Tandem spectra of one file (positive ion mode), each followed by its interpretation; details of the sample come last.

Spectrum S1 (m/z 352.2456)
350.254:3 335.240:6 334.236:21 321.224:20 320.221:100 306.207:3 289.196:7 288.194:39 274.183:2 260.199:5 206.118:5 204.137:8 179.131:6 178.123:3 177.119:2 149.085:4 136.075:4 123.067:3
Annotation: Ion C20H34NO4+, likely [M+H]+ of C20H33NO4; structure open. Observed at 4.5 min.
Candidates for C20H33NO4 [M+H]+, with the chance of each: 5% CCCCCCCCCC1C(C(=O)OC)=C(C)NC(C)=C1C(=O)OC (in silico); 4% C=C1CCCC2(C)CC3OC(=O)C(CN(C)CC(OC)OC)C3CC12; 3% CCCCCC(=O)C=CC1CCC(=O)N1CCCCCCC(=O)OC; 88% something else

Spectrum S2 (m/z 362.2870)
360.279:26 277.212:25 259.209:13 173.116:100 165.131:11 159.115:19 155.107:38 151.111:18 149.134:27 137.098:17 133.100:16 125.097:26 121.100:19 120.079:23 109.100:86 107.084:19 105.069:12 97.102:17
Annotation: Peaks explained: 173.116 C9H17O3+, 155.107 C9H15O2+, 149.134 C11H17+, 125.097 C8H13O+, 109.100 C8H13+, 107.084 C8H11+. Composition C19H40NO5+; not identified further. Observed at 5.0 min.

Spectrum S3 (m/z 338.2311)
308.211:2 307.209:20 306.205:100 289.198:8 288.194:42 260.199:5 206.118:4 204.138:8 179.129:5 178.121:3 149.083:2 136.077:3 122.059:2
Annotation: Ion C19H32NO4+, likely [M+H]+ of C19H31NO4; structure open. Observed at 4.0 min.
Candidates for C19H31NO4 [M+H]+, with the chance of each: 24% CCCCCC(O)C=Cc1ocnc1CCCCCCC(=O)OC; 76% something else

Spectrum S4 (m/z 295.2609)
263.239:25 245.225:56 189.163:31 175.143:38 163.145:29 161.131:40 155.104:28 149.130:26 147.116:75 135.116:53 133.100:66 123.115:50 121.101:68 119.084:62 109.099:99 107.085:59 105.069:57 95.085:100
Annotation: Peaks explained: 147.116 C11H15+, 133.100 C10H13+, 121.101 C9H13+, 119.084 C9H11+, 107.085 C8H11+, 95.085 C7H11+. Composition C19H35O2+; not identified further. Likely class: Fatty Acyls. Observed at 7.0 min.

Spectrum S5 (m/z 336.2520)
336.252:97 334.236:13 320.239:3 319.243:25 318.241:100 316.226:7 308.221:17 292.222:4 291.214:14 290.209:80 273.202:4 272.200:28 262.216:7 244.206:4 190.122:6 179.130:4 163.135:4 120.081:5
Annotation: Fragment formulas: 318.241 C20H32NO2+, 308.221 C18H30NO3+, 290.209 C18H28NO2+, 272.200 C18H26NO+. Composition C20H34NO3+; not identified further. Observed at 4.6 min.

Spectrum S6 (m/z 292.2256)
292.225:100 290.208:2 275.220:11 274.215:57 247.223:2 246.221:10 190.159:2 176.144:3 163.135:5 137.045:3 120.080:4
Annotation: Peaks explained: 274.215 C18H28NO+, 246.221 C17H28N+. Ion C18H30NO2+, likely [M+H]+ of C18H29NO2; structure open. Observed at 4.0 min.

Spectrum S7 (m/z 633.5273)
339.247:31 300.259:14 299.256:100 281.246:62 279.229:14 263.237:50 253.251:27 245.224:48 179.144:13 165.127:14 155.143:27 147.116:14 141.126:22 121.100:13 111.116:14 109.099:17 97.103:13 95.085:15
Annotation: Composition C36H73O8+; not identified further. Likely class: Fatty Acyls. Observed at 5.7 min.

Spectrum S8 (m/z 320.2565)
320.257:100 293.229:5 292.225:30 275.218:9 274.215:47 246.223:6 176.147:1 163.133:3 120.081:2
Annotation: Fragments: 292.225 C18H30NO2+, 274.215 C18H28NO+, 246.223 C17H28N+. Ion C20H34NO2+, likely [M+H]+ of C20H33NO2; structure open. Observed at 4.8 min.

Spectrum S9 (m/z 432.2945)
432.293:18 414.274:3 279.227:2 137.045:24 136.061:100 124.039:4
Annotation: Assigned ions: 137.045 C5H5N4O+, 136.061 C5H6N5+. Ion C23H38N5O3+, likely [M+H]+ of C23H37N5O3; structure open. Observed at 5.0 min.
Candidates for C23H37N5O3 [M+H]+, with the chance of each: 15% O=C(O)CCCCCCCCCCCCCCCCC(=O)Nc1ncnc2nc[nH]c12 (in silico); 85% something else

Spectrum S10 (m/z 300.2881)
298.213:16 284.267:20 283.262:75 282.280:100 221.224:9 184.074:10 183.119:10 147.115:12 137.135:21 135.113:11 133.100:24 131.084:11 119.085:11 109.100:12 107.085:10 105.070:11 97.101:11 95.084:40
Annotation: Fragment formulas: 283.262 C18H35O2+, 282.280 C18H36NO+, 133.100 C10H13+. Composition C18H38NO2+; not identified further. Observed at 6.7 min.
Candidates for C18H37NO2 [M+H]+, with the chance of each: 28% Palmitoylethanolamide, CCCCCCCCCCCCCCCC(=O)NCCO; 72% something else

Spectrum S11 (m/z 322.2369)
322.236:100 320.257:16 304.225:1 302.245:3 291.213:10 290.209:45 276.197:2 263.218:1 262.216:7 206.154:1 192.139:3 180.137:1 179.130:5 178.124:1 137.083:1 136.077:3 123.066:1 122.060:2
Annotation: Ion C19H32NO3+, likely [M+H]+ of C19H31NO3; structure open. Observed at 4.4 min.
Candidates for C19H31NO3 [M+H]+, with the chance of each: 27% methyl 12-(5-hydroxy-6-methyl-2-pyridinyl)dodecanoate, COC(=O)CCCCCCCCCCCc1ccc(O)c(C)n1; 73% something else

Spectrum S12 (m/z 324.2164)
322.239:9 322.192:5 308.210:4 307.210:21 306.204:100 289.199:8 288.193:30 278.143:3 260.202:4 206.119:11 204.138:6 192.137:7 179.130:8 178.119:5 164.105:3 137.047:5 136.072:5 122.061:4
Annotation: Ion C18H30NO4+, likely [M+H]+ of C18H29NO4; structure open. Observed at 3.7 min.

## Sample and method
Source given for the study: animalia
Acquired on: maXis
Preparation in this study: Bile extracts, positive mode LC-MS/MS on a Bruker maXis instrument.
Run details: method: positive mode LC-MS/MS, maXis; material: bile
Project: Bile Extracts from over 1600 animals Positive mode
Keywords: Bile Acids, Animals, Bile Salts
Repository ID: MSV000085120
